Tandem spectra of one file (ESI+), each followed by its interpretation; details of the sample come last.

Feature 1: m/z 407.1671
69.0333  27.08 = C4H5O+
83.0500  38.87 = C5H7O+
97.0273  28.44 = C5H5O2+
99.0434  24.15 = C5H7O2+
109.0286  23.16 = C6H5O2+
135.0796  100.00 = C9H11O+
171.0789  25.46 = C12H11O+
185.0958  26.39 = C13H13O+
187.1119  25.39 = C13H15O+
199.1101  67.87 = C14H15O+
203.1059  25.71 = C13H15O2+
212.0816  30.83 = C14H12O2+•
215.1051  69.58 = C14H15O2+ (loss of C7H12O6)
227.1055  44.19 = C15H15O2+ (loss of C6H12O6)
Call: The ion is C21H27O8+. Class: Prenol lipids. Confidence 0.98. tR 200 s.
Possible structures (probability): CC(C=CC1(O)C(C)=CC(=O)CC1(C)COC(=O)CC(C)(O)CC(=O)O)=CC(=O)O as [M+H-H2O]+: 0.05; CC(C=CC1(O)C(C)=CC(=O)CC1(C)COC(=O)CC(C)=CC(=O)O)=CC(=O)O as [M+H]+ (in silico): 0.04; CC(C=CC1(O)C(C)=CC(=O)CC1(C)CO)=CC(=O)OC(C)(CC(=O)O)CC(=O)O as [M+H-H2O]+: 0.04; not listed: 0.87

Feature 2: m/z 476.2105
123.0780  10.33
151.0739  31.30 = C9H11O2+
157.0988  11.30
159.1135  8.54
187.1119  11.22 = C13H15O+
197.0947  8.42 = C14H13O+
205.1214  9.25 = C13H17O2+
215.1040  37.65 = C14H15O2+
233.1164  57.47 = C14H17O3+
243.0962  16.58
261.1110  100.00 = C15H17O4+
262.1144  22.33
279.1150  24.77
297.1289  20.06
Call: C21H34NO11+; most likely C21H30O11 as [M+NH4]+. No structure assigned. Confidence 0.90. tR 207 s.

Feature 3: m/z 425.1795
83.0491  38.21 = C5H7O+
127.0379  16.43 = C6H7O3+
135.0793  55.27 = C9H11O+
183.1151  12.99 = C14H15+
185.0941  13.83 = C13H13O+
187.1098  13.42 = C13H15O+
199.1097  60.89 = C14H15O+
203.1058  37.21 = C13H15O2+
215.1053  85.06 = C14H15O2+
227.1053  82.62 = C15H15O2+ (loss of C6H14O7)
233.1159  24.32 = C14H17O3+ (loss of C7H12O6)
245.1154  100.00 = C15H17O3+ (loss of C6H12O6)
246.1191  14.18
263.1256  17.60 = C15H19O4+ (loss of C6H10O5)
Call: C21H29O9+; most likely C21H28O9 as [M+H]+. No structure assigned. Class: Prenol lipids. Confidence 0.98. tR 199 s.
Possible structures for C21H28O9 [M+H]+ (probability): CC(C=CC1(O)C(C)=CC(=O)CC1(C)COC(=O)CC(C)(O)CC(=O)O)=CC(=O)O: 0.43; CC(C=CC1(O)C(C)=CC(=O)CC1(C)CO)=CC(=O)OC(C)(CC(=O)O)CC(=O)O: 0.10; not listed: 0.47

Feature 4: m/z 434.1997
57.0345  10.76 = C3H5O+
71.0496  63.13 = C4H7O+
73.0311  4.47
75.0442  4.74 = C3H7O2+
85.0286  100.00 = C4H5O2+
85.0815  5.97
86.0334  6.23
91.0554  10.46
97.0312  4.82
97.0757  7.12
105.0676  4.93
111.0421  5.05
129.0541  13.00 = C6H9O3+
133.0620  4.38
Call: C19H32NO10+; most likely C19H28O10 as [M+NH4]+. No structure assigned. Confidence 0.93. tR 281 s.
Possible structures for C19H28O10 [M+NH4]+ (probability): Cc1ccc(OC2OC(COC3OC(C)C(O)C(O)C3O)C(O)C(O)C2O)cc1: 0.37; hydrangeifolin I, CC1OC(OCC2OC(OCc3ccccc3)C(O)C(O)C2O)C(O)C(O)C1O: 0.09; CC1OC(OCc2ccccc2)C(O)C(OC2OC(CO)C(O)C(O)C2O)C1O: 0.04; CC1OC(OC2C(OCc3ccccc3)OC(CO)C(O)C2O)C(O)C(O)C1O: 0.04; not listed: 0.46

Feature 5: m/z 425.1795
83.0489  49.85 = C5H7O+
99.0434  26.61 = C5H7O2+
127.0378  24.29 = C6H7O3+
135.0795  98.44 = C9H11O+
171.1126  30.57
173.0962  28.59 = C12H13O+
185.0939  31.27 = C13H13O+
187.1107  38.89 = C13H15O+
199.1103  100.00 = C14H15O+
203.1055  40.80 = C13H15O2+
212.0817  30.98 = C14H12O2+•
215.1056  92.24 = C14H15O2+
227.1057  64.50 = C15H15O2+ (loss of C6H14O7)
245.1162  42.36 = C15H17O3+ (loss of C6H12O6)
Call: C21H29O9+; most likely C21H28O9 as [M+H]+. No structure assigned. Class: Prenol lipids. Confidence 0.98. tR 210 s.
Possible structures for C21H28O9 [M+H]+ (probability): CC(C=CC1(O)C(C)=CC(=O)CC1(C)COC(=O)CC(C)(O)CC(=O)O)=CC(=O)O: 0.43; CC(C=CC1(O)C(C)=CC(=O)CC1(C)CO)=CC(=O)OC(C)(CC(=O)O)CC(=O)O: 0.10; not listed: 0.47

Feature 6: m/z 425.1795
83.0493  31.40 = C5H7O+
127.0380  14.82 = C6H7O3+
135.0793  52.39 = C9H11O+
183.1159  13.26 = C14H15+
187.1109  13.62 = C13H15O+
199.1105  55.91 = C14H15O+
203.1051  33.25 = C13H15O2+
215.1060  86.23 = C14H15O2+
217.1208  13.45 = C14H17O2+
227.1051  77.00 = C15H15O2+ (loss of C6H14O7)
233.1168  25.07 = C14H17O3+ (loss of C7H12O6)
245.1156  100.00 = C15H17O3+ (loss of C6H12O6)
246.1197  14.58
263.1264  16.26 = C15H19O4+ (loss of C6H10O5)
Call: C21H29O9+; most likely C21H28O9 as [M+H]+. No structure assigned. Class: Prenol lipids. Confidence 0.98. tR 210 s.
Possible structures for C21H28O9 [M+H]+ (probability): CC(C=CC1(O)C(C)=CC(=O)CC1(C)COC(=O)CC(C)(O)CC(=O)O)=CC(=O)O: 0.43; CC(C=CC1(O)C(C)=CC(=O)CC1(C)CO)=CC(=O)OC(C)(CC(=O)O)CC(=O)O: 0.10; not listed: 0.47

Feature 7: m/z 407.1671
83.0497  31.10 = C5H7O+
127.0392  15.91 = C6H7O3+
135.0796  70.12 = C9H11O+
187.1112  14.07 = C13H15O+
199.1111  61.91 = C14H15O+
203.1049  30.08 = C13H15O2+
215.1050  100.00 = C14H15O2+ (loss of C7H12O6)
216.1094  14.28
227.1058  65.77 = C15H15O2+ (loss of C6H12O6)
228.1092  14.29
233.1155  17.35 = C14H17O3+ (loss of C7H10O5)
245.0426  19.68 = C13H9O5+ (loss of C8H18O3)
245.1160  80.52 = C15H17O3+ (loss of C6H10O5)
246.1183  16.72
Call: The ion is C21H27O8+. Class: Prenol lipids. Confidence 0.98. tR 213 s.
Possible structures (probability): CC(C=CC1(O)C(C)=CC(=O)CC1(C)COC(=O)CC(C)(O)CC(=O)O)=CC(=O)O as [M+H-H2O]+: 0.05; CC(C=CC1(O)C(C)=CC(=O)CC1(C)COC(=O)CC(C)=CC(=O)O)=CC(=O)O as [M+H]+ (in silico): 0.04; CC(C=CC1(O)C(C)=CC(=O)CC1(C)CO)=CC(=O)OC(C)(CC(=O)O)CC(=O)O as [M+H-H2O]+: 0.04; not listed: 0.87

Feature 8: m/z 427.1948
57.0342  23.14 = C3H5O+
61.0289  31.10 = C2H5O2+
69.0333  100.00 = C4H5O+
73.0279  26.86 = C3H5O2+
81.0343  36.99 = C5H5O+
85.0288  65.92 = C4H5O2+
91.0533  23.28 = C7H7+
97.0288  49.66 = C5H5O2+
131.0866  27.91
143.0821  32.10
145.0990  35.35
155.0826  22.01
168.0934  25.42 = C13H12+•
183.1136  22.00
Call: C21H31O9+; most likely C21H30O9 as [M+H]+. No structure assigned. Confidence 0.92. tR 290 s.

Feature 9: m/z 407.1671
69.0346  27.83
83.0490  38.96 = C5H7O+
109.0280  25.29 = C6H5O2+
135.0800  100.00 = C9H11O+
142.0764  28.12 = C11H10+•
143.0829  26.90
153.0685  24.34 = C12H9+
156.0907  39.77
171.0794  37.62 = C12H11O+
172.0860  27.61 = C12H12O+•
173.0949  26.83 = C12H13O+
184.0878  30.62 = C13H12O+•
199.1123  38.82 = C14H15O+
215.1045  27.03 = C14H15O2+ (loss of C7H12O6)
Call: The ion is C21H27O8+. Class: Prenol lipids. Confidence 0.98. tR 205 s.
Possible structures (probability): CC(C=CC1(O)C(C)=CC(=O)CC1(C)COC(=O)CC(C)(O)CC(=O)O)=CC(=O)O as [M+H-H2O]+: 0.05; CC(C=CC1(O)C(C)=CC(=O)CC1(C)COC(=O)CC(C)=CC(=O)O)=CC(=O)O as [M+H]+ (in silico): 0.04; CC(C=CC1(O)C(C)=CC(=O)CC1(C)CO)=CC(=O)OC(C)(CC(=O)O)CC(=O)O as [M+H-H2O]+: 0.04; not listed: 0.87

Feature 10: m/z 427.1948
57.0326  35.94 = C3H5O+
69.0340  100.00 = C4H5O+
81.0327  31.91 = C5H5O+
85.0287  89.79 = C4H5O2+
97.0271  38.48 = C5H5O2+
127.0414  39.82
145.0950  31.18
147.1211  28.08
159.0780  28.12
159.1146  27.59
183.1154  69.97 = C14H15+
201.1249  37.38 = C14H17O+
229.1179  60.50
247.1300  30.40 = C15H19O3+ (loss of C6H12O6)
Call: C21H31O9+; most likely C21H30O9 as [M+H]+. No structure assigned. Confidence 0.91. tR 288 s.

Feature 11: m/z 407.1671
69.0335  24.35 = C4H5O+
83.0488  57.52 = C5H7O+
99.0438  23.41 = C5H7O2+
135.0792  100.00 = C9H11O+
171.0780  32.45
171.1120  27.39
173.0955  26.05 = C12H13O+
185.0934  27.17
187.1103  40.14 = C13H15O+
199.1097  78.08 = C14H15O+
209.0953  23.99 = C15H13O+ (loss of C6H14O7)
212.0834  32.74 = C14H12O2+•
215.1059  63.57 = C14H15O2+ (loss of C7H12O6)
227.1038  46.41 = C15H15O2+ (loss of C6H12O6)
Call: The ion is C21H27O8+. Class: Prenol lipids. Confidence 0.98. tR 214 s.
Possible structures (probability): CC(C=CC1(O)C(C)=CC(=O)CC1(C)COC(=O)CC(C)(O)CC(=O)O)=CC(=O)O as [M+H-H2O]+: 0.05; CC(C=CC1(O)C(C)=CC(=O)CC1(C)COC(=O)CC(C)=CC(=O)O)=CC(=O)O as [M+H]+ (in silico): 0.04; CC(C=CC1(O)C(C)=CC(=O)CC1(C)CO)=CC(=O)OC(C)(CC(=O)O)CC(=O)O as [M+H-H2O]+: 0.04; not listed: 0.87

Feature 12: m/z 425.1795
83.0495  34.84 = C5H7O+
127.0388  18.76 = C6H7O3+
135.0793  64.26 = C9H11O+
149.0953  14.64 = C10H13O+
185.0960  16.22 = C13H13O+
199.1093  56.54 = C14H15O+
203.1065  35.28 = C13H15O2+
215.1056  94.09 = C14H15O2+
227.1046  81.64 = C15H15O2+ (loss of C6H14O7)
228.1060  15.04
233.1160  26.22 = C14H17O3+ (loss of C7H12O6)
245.1158  100.00 = C15H17O3+ (loss of C6H12O6)
246.1198  14.87
263.1240  16.71
Call: C21H29O9+; most likely C21H28O9 as [M+H]+. No structure assigned. Class: Prenol lipids. Confidence 0.98. tR 217 s.
Possible structures for C21H28O9 [M+H]+ (probability): CC(C=CC1(O)C(C)=CC(=O)CC1(C)COC(=O)CC(C)(O)CC(=O)O)=CC(=O)O: 0.43; CC(C=CC1(O)C(C)=CC(=O)CC1(C)CO)=CC(=O)OC(C)(CC(=O)O)CC(=O)O: 0.10; not listed: 0.47

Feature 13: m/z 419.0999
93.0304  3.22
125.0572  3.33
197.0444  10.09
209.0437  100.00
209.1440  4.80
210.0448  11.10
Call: No annotation. tR 277 s.

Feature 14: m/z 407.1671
69.0351  33.86
83.0495  46.88 = C5H7O+
97.0292  31.64 = C5H5O2+
99.0442  31.88 = C5H7O2+
135.0786  100.00 = C9H11O+
143.0821  38.87
156.0929  45.29 = C12H12+•
171.0784  43.82 = C12H11O+
172.0862  34.50 = C12H12O+•
173.0935  36.23
184.0881  34.08 = C13H12O+•
185.0943  30.37 = C13H13O+
199.1106  43.73 = C14H15O+
212.0822  35.86 = C14H12O2+•
Call: The ion is C21H27O8+. Class: Prenol lipids. Confidence 0.98. tR 214 s.
Possible structures (probability): CC(C=CC1(O)C(C)=CC(=O)CC1(C)COC(=O)CC(C)(O)CC(=O)O)=CC(=O)O as [M+H-H2O]+: 0.05; CC(C=CC1(O)C(C)=CC(=O)CC1(C)COC(=O)CC(C)=CC(=O)O)=CC(=O)O as [M+H]+ (in silico): 0.04; CC(C=CC1(O)C(C)=CC(=O)CC1(C)CO)=CC(=O)OC(C)(CC(=O)O)CC(=O)O as [M+H-H2O]+: 0.04; not listed: 0.87

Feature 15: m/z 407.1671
83.0488  50.34 = C5H7O+
135.0793  100.00 = C9H11O+
171.0783  26.81 = C12H11O+
171.1136  32.59
173.0956  25.59 = C12H13O+
185.0944  28.03 = C13H13O+
187.1092  28.20
199.1104  96.04 = C14H15O+
203.1036  36.33
209.0951  25.39 = C15H13O+ (loss of C6H14O7)
212.0849  29.05
215.1055  74.51 = C14H15O2+ (loss of C7H12O6)
227.1040  49.54 = C15H15O2+ (loss of C6H12O6)
245.1153  25.37 = C15H17O3+ (loss of C6H10O5)
Call: The ion is C21H27O8+. Class: Prenol lipids. Confidence 0.98. tR 205 s.
Possible structures (probability): CC(C=CC1(O)C(C)=CC(=O)CC1(C)COC(=O)CC(C)(O)CC(=O)O)=CC(=O)O as [M+H-H2O]+: 0.05; CC(C=CC1(O)C(C)=CC(=O)CC1(C)COC(=O)CC(C)=CC(=O)O)=CC(=O)O as [M+H]+ (in silico): 0.04; CC(C=CC1(O)C(C)=CC(=O)CC1(C)CO)=CC(=O)OC(C)(CC(=O)O)CC(=O)O as [M+H-H2O]+: 0.04; not listed: 0.87

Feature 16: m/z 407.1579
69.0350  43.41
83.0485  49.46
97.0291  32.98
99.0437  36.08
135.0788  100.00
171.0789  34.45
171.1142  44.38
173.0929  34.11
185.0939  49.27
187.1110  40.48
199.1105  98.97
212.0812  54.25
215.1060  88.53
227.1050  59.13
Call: Unassigned. tR 198 s.

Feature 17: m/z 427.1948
57.0349  21.79
61.0289  25.29 = C2H5O2+
69.0340  71.58 = C4H5O+
73.0280  25.63 = C3H5O2+
81.0345  26.27
85.0284  100.00 = C4H5O2+
87.0445  19.09 = C4H7O2+
97.0279  38.09 = C5H5O2+
127.0380  19.54 = C6H7O3+
173.1331  22.84
183.1153  54.30 = C14H15+
185.1035  19.19
211.1132  19.20
229.1196  35.45 = C15H17O2+ (loss of C6H14O7)
Call: C21H31O9+; most likely C21H30O9 as [M+H]+. No structure assigned. Confidence 0.94. tR 290 s.

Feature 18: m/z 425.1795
83.0493  33.15 = C5H7O+
127.0375  17.86 = C6H7O3+
135.0797  56.25 = C9H11O+
183.1160  14.88 = C14H15+
187.1093  14.04
199.1105  61.13 = C14H15O+
203.1059  33.86 = C13H15O2+
215.1056  96.53 = C14H15O2+
217.1199  13.44 = C14H17O2+
227.1057  83.35 = C15H15O2+ (loss of C6H14O7)
233.1159  25.56 = C14H17O3+ (loss of C7H12O6)
245.1159  100.00 = C15H17O3+ (loss of C6H12O6)
246.1198  14.87
263.1272  16.46 = C15H19O4+ (loss of C6H10O5)
Call: C21H29O9+; most likely C21H28O9 as [M+H]+. No structure assigned. Class: Prenol lipids. Confidence 0.98. tR 204 s.
Possible structures for C21H28O9 [M+H]+ (probability): CC(C=CC1(O)C(C)=CC(=O)CC1(C)COC(=O)CC(C)(O)CC(=O)O)=CC(=O)O: 0.43; CC(C=CC1(O)C(C)=CC(=O)CC1(C)CO)=CC(=O)OC(C)(CC(=O)O)CC(=O)O: 0.10; not listed: 0.47

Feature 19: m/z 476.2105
107.0828  10.90
123.0805  11.76 = C8H11O+
151.0725  23.55
157.0997  17.70 = C12H13+
175.0729  12.52
187.1083  13.94
205.1251  12.24
215.1060  45.83 = C14H15O2+
233.1143  31.13 = C14H17O3+
243.1035  18.75 = C18H13N+•
261.1092  100.00 = C15H17O4+
262.1129  15.76
279.1269  26.88
297.1323  24.41 = C15H21O6+ (loss of C6H13NO5)
Call: C21H34NO11+; most likely C21H30O11 as [M+NH4]+. No structure assigned. Confidence 0.98. tR 212 s.
Possible structures for C21H30O11 [M+NH4]+ (probability): CC(C=CC1(O)C2(C)CC(OCC3OC(O)C(O)C(O)C3O)CC1(C)C(=O)O2)=CC(=O)O: 0.11; CC(C=CC1(O)C2(C)CC(OC3OC(CO)C(O)C(O)C3O)CC1(C)C(=O)O2)=CC(=O)O: 0.10; CC1C(OC2OC(CO)C(O)C(O)C2O)CCC2(C)C(O)c3ccoc3C(O)(C(=O)O)C12: 0.04; not listed: 0.75

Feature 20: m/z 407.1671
83.0490  38.89 = C5H7O+
127.0394  15.04 = C6H7O3+
135.0795  71.29 = C9H11O+
185.0933  14.18
187.1095  14.27 = C13H15O+
199.1097  71.29 = C14H15O+
203.1051  29.49 = C13H15O2+
209.0941  16.65 = C15H13O+ (loss of C6H14O7)
215.1049  100.00 = C14H15O2+ (loss of C7H12O6)
227.1047  77.05 = C15H15O2+ (loss of C6H12O6)
233.1178  16.43 = C14H17O3+ (loss of C7H10O5)
245.0376  14.64
245.1159  81.79 = C15H17O3+ (loss of C6H10O5)
246.1178  13.33
Call: The ion is C21H27O8+. Class: Prenol lipids. Confidence 0.98. tR 200 s.
Possible structures (probability): CC(C=CC1(O)C(C)=CC(=O)CC1(C)COC(=O)CC(C)(O)CC(=O)O)=CC(=O)O as [M+H-H2O]+: 0.05; CC(C=CC1(O)C(C)=CC(=O)CC1(C)COC(=O)CC(C)=CC(=O)O)=CC(=O)O as [M+H]+ (in silico): 0.04; CC(C=CC1(O)C(C)=CC(=O)CC1(C)CO)=CC(=O)OC(C)(CC(=O)O)CC(=O)O as [M+H-H2O]+: 0.04; not listed: 0.87

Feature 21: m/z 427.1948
57.0323  21.41 = C3H5O+
61.0284  24.46 = C2H5O2+
69.0346  73.73
81.0331  30.40 = C5H5O+
85.0281  100.00 = C4H5O2+
87.0446  22.50 = C4H7O2+
97.0286  37.35 = C5H5O2+
99.0431  19.92 = C5H7O2+
143.0835  24.45
173.1277  21.78
183.1165  56.35 = C14H15+
185.0947  20.83 = C13H13O+
229.1206  40.55 = C15H17O2+ (loss of C6H14O7)
247.1305  19.74 = C15H19O3+ (loss of C6H12O6)
Call: C21H31O9+; most likely C21H30O9 as [M+H]+. No structure assigned. Confidence 0.93. tR 291 s.

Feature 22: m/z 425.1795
83.0496  48.10 = C5H7O+
99.0434  25.15 = C5H7O2+
127.0391  21.96 = C6H7O3+
135.0791  100.00 = C9H11O+
171.1137  28.96
173.0962  21.91 = C12H13O+
185.0952  24.87 = C13H13O+
187.1087  30.83
199.1103  96.19 = C14H15O+
203.1051  34.86 = C13H15O2+
212.0840  25.12
215.1062  75.54 = C14H15O2+
227.1051  54.98 = C15H15O2+ (loss of C6H14O7)
245.1159  37.30 = C15H17O3+ (loss of C6H12O6)
Call: C21H29O9+; most likely C21H28O9 as [M+H]+. No structure assigned. Class: Prenol lipids. Confidence 0.98. tR 199 s.
Possible structures for C21H28O9 [M+H]+ (probability): CC(C=CC1(O)C(C)=CC(=O)CC1(C)COC(=O)CC(C)(O)CC(=O)O)=CC(=O)O: 0.43; CC(C=CC1(O)C(C)=CC(=O)CC1(C)CO)=CC(=O)OC(C)(CC(=O)O)CC(=O)O: 0.10; not listed: 0.47

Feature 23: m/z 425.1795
83.0493  29.32 = C5H7O+
127.0372  21.48 = C6H7O3+
135.0791  52.49 = C9H11O+
184.0759  17.19
187.1102  16.06 = C13H15O+
199.1105  61.43 = C14H15O+
203.1050  26.15 = C13H15O2+
215.1059  83.15 = C14H15O2+
217.1200  18.92 = C14H17O2+
227.1062  69.92 = C15H15O2+ (loss of C6H14O7)
233.1159  29.44 = C14H17O3+ (loss of C7H12O6)
245.1162  100.00 = C15H17O3+ (loss of C6H12O6)
246.1205  16.20
263.1258  21.57 = C15H19O4+ (loss of C6H10O5)
Call: C21H29O9+; most likely C21H28O9 as [M+H]+. No structure assigned. Class: Prenol lipids. Confidence 0.97. tR 196 s.
Possible structures for C21H28O9 [M+H]+ (probability): CC(C=CC1(O)C(C)=CC(=O)CC1(C)COC(=O)CC(C)(O)CC(=O)O)=CC(=O)O: 0.43; CC(C=CC1(O)C(C)=CC(=O)CC1(C)CO)=CC(=O)OC(C)(CC(=O)O)CC(=O)O: 0.10; not listed: 0.47

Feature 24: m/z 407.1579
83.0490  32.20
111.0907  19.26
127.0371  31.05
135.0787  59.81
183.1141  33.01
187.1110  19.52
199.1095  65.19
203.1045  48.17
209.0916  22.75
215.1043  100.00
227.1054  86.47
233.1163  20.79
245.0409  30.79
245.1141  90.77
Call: Unassigned. tR 197 s.

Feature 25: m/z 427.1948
57.0326  14.81 = C3H5O+
61.0285  15.11 = C2H5O2+
69.0359  14.23
85.0294  50.29
87.0447  13.66 = C4H7O2+
97.0290  15.66 = C5H5O2+
127.0379  25.10 = C6H7O3+
143.0843  14.18 = C11H11+
183.1145  42.19 = C14H15+
201.1263  32.64 = C14H17O+
211.1088  15.09
229.1208  64.65 = C15H17O2+ (loss of C6H14O7)
247.1306  37.67 = C15H19O3+ (loss of C6H12O6)
427.1929  100.00 = C21H31O9+ (precursor)
Call: C21H31O9+; most likely C21H30O9 as [M+H]+. No structure assigned. Class: Prenol lipids. Confidence 0.95. tR 291 s.

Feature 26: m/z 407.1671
69.0335  27.56 = C4H5O+
83.0497  51.17 = C5H7O+
135.0801  100.00 = C9H11O+
143.0837  37.16 = C11H11+
155.0831  26.73
156.0921  41.26 = C12H12+•
157.0981  25.93
166.0771  24.88 = C13H10+•
171.0775  38.38
172.0857  30.42
173.0948  30.88 = C12H13O+
199.1114  36.50 = C14H15O+
212.0797  37.06
215.1064  35.82 = C14H15O2+ (loss of C7H12O6)
Call: The ion is C21H27O8+. Class: Prenol lipids. Confidence 0.98. tR 201 s.
Possible structures (probability): CC(C=CC1(O)C(C)=CC(=O)CC1(C)COC(=O)CC(C)(O)CC(=O)O)=CC(=O)O as [M+H-H2O]+: 0.05; CC(C=CC1(O)C(C)=CC(=O)CC1(C)COC(=O)CC(C)=CC(=O)O)=CC(=O)O as [M+H]+ (in silico): 0.04; CC(C=CC1(O)C(C)=CC(=O)CC1(C)CO)=CC(=O)OC(C)(CC(=O)O)CC(=O)O as [M+H-H2O]+: 0.04; not listed: 0.87

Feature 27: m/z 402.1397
78.0440  3.16
107.0490  12.19
134.0316  4.27
135.0444  6.18 = C8H7O2+
162.0309  23.49 = C9H6O3+•
163.0371  9.99
179.0333  6.73 = C9H7O4+
190.0239  36.99 = C10H6O4+•
191.0313  4.77
207.0305  7.85
208.0339  32.62
209.0366  6.18
223.0583  100.00 = C11H11O5+ (loss of C6H13NO5)
224.0596  9.23
Call: C17H20O10, [M+NH4]+: 6,7-dimethoxy-8-[(2S,3R,4S,5S,6R)-3,4,5-trihydroxy-6-(hydroxymethyl)oxan-2-yl]oxychromen-2-one or an isomer (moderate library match). OC1C(CO)OC(Oc2c(OC)c(OC)cc3ccc(=O)oc23)C(O)C1O The spectrum does not separate it from Calycanthoside (COc1cc2ccc(=O)oc2c(OC)c1OC1OC(CO)C(O)C(O)C1O). (Coumarins and derivatives). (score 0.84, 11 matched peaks). tR 195 s.

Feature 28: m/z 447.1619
59.0594  1.05
185.0401  1.42 = C6H10NaO5+
231.0685  1.06
239.0847  3.87 = C19H11+
285.1091  7.55 = C15H18NaO4+ (loss of C6H10O5)
286.1116  1.17
303.1188  3.19
345.1226  1.17
367.1393  1.60 = C18H23O8+ (loss of C3H5NaO)
385.1597  31.13 = C20H26NaO6+ (loss of CH2O3)
386.1642  4.88
387.1448  4.27 = C21H23O7+ (loss of H5NaO2)
429.1529  3.78 = C21H26NaO8+ (loss of H2O)
447.1604  100.00 = C21H28NaO9+ (precursor)
Call: C21H28NaO9+; most likely C21H28O9 as [M+Na]+. No structure assigned. Confidence 0.95. tR 206 s.
Possible structures for C21H28O9 [M+Na]+ (probability): CC(C=CC1(O)C(C)=CC(=O)CC1(C)COC(=O)CC(C)(O)CC(=O)O)=CC(=O)O: 0.24; not listed: 0.76

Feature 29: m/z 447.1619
231.0593  1.59
239.0872  2.25 = C10H16NaO5+
249.1140  1.26
285.1075  4.90 = C15H18NaO4+ (loss of C6H10O5)
303.1174  2.44 = C15H20NaO5+ (loss of C6H8O4)
304.1209  1.56
345.1286  2.23 = C17H22NaO6+ (loss of C4H6O3)
367.1524  1.90 = C20H24NaO5+ (loss of CH4O4)
385.1605  29.00 = C20H26NaO6+ (loss of CH2O3)
385.3002  1.50
386.1631  4.76
387.1365  4.26 = C19H24NaO7+ (loss of C2H4O2)
429.1506  4.85 = C21H26NaO8+ (loss of H2O)
447.1613  100.00 = C21H28NaO9+ (precursor)
Call: C21H28NaO9+; most likely C21H28O9 as [M+Na]+. No structure assigned. Confidence 0.94. tR 214 s.
Possible structures for C21H28O9 [M+Na]+ (probability): CC(C=CC1(O)C(C)=CC(=O)CC1(C)COC(=O)CC(C)(O)CC(=O)O)=CC(=O)O: 0.24; not listed: 0.76

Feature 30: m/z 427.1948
57.0348  66.60
61.0281  47.14 = C2H5O2+
69.0335  84.72 = C4H5O+
71.0469  50.00
81.0333  59.18 = C5H5O+
85.0286  100.00 = C4H5O2+
91.0548  35.11 = C7H7+
97.0281  98.34 = C5H5O2+
119.0845  51.03 = C9H11+
141.0647  40.31
143.0847  40.94 = C11H11+
155.0838  58.69 = C12H11+
168.0902  40.31
183.1160  49.85 = C14H15+
Call: C21H31O9+; most likely C21H30O9 as [M+H]+. No structure assigned. Confidence 0.91. tR 288 s.

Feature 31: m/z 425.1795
83.0491  49.22 = C5H7O+
99.0440  26.61 = C5H7O2+
109.0271  25.29 = C6H5O2+
135.0796  99.95 = C9H11O+
171.1138  28.17
173.0958  24.46 = C12H13O+
185.0952  28.69 = C13H13O+
187.1103  38.70 = C13H15O+
199.1104  100.00 = C14H15O+
203.1061  35.99 = C13H15O2+
212.0815  32.69 = C14H12O2+•
215.1055  87.26 = C14H15O2+
227.1046  62.21 = C15H15O2+ (loss of C6H14O7)
245.1158  38.06 = C15H17O3+ (loss of C6H12O6)
Call: C21H29O9+; most likely C21H28O9 as [M+H]+. No structure assigned. Class: Prenol lipids. Confidence 0.98. tR 204 s.
Possible structures for C21H28O9 [M+H]+ (probability): CC(C=CC1(O)C(C)=CC(=O)CC1(C)COC(=O)CC(C)(O)CC(=O)O)=CC(=O)O: 0.43; CC(C=CC1(O)C(C)=CC(=O)CC1(C)CO)=CC(=O)OC(C)(CC(=O)O)CC(=O)O: 0.10; not listed: 0.47

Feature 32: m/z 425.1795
69.0334  21.56 = C4H5O+
83.0487  54.98 = C5H7O+
97.0267  22.39 = C5H5O2+
99.0432  24.00 = C5H7O2+
127.0379  24.35 = C6H7O3+
135.0794  100.00 = C9H11O+
171.1085  29.76
187.1103  33.35 = C13H15O+
199.1107  70.95 = C14H15O+
203.1063  31.81 = C13H15O2+
212.0815  28.66 = C14H12O2+•
215.1059  72.17 = C14H15O2+
227.1053  54.54 = C15H15O2+ (loss of C6H14O7)
245.1149  34.62 = C15H17O3+ (loss of C6H12O6)
Call: C21H29O9+; most likely C21H28O9 as [M+H]+. No structure assigned. Class: Prenol lipids. Confidence 0.97. tR 217 s.
Possible structures for C21H28O9 [M+H]+ (probability): CC(C=CC1(O)C(C)=CC(=O)CC1(C)COC(=O)CC(C)(O)CC(=O)O)=CC(=O)O: 0.43; CC(C=CC1(O)C(C)=CC(=O)CC1(C)CO)=CC(=O)OC(C)(CC(=O)O)CC(=O)O: 0.10; not listed: 0.47

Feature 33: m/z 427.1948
69.0333  79.93 = C4H5O+
85.0290  96.04 = C4H5O2+
97.0282  72.02 = C5H5O2+
97.0752  62.99
107.0479  84.52 = C7H7O+
119.0804  44.97
123.0787  43.16 = C8H11O+
131.0856  65.53 = C10H11+
143.0844  80.71 = C11H11+
145.0987  71.53
155.0862  58.25
157.0959  68.51
183.1170  76.07 = C14H15+
185.0963  100.00 = C13H13O+
Call: C21H31O9+; most likely C21H30O9 as [M+H]+. No structure assigned. Confidence 0.98. tR 263 s.

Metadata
Sample origin: Sarcandra hainanensis
Mass spectrometer: 6520B Q-TOF LC/MS
Material: plant extract
Title: UPLC-MS/MS data of Sarcandra hainanensis extract
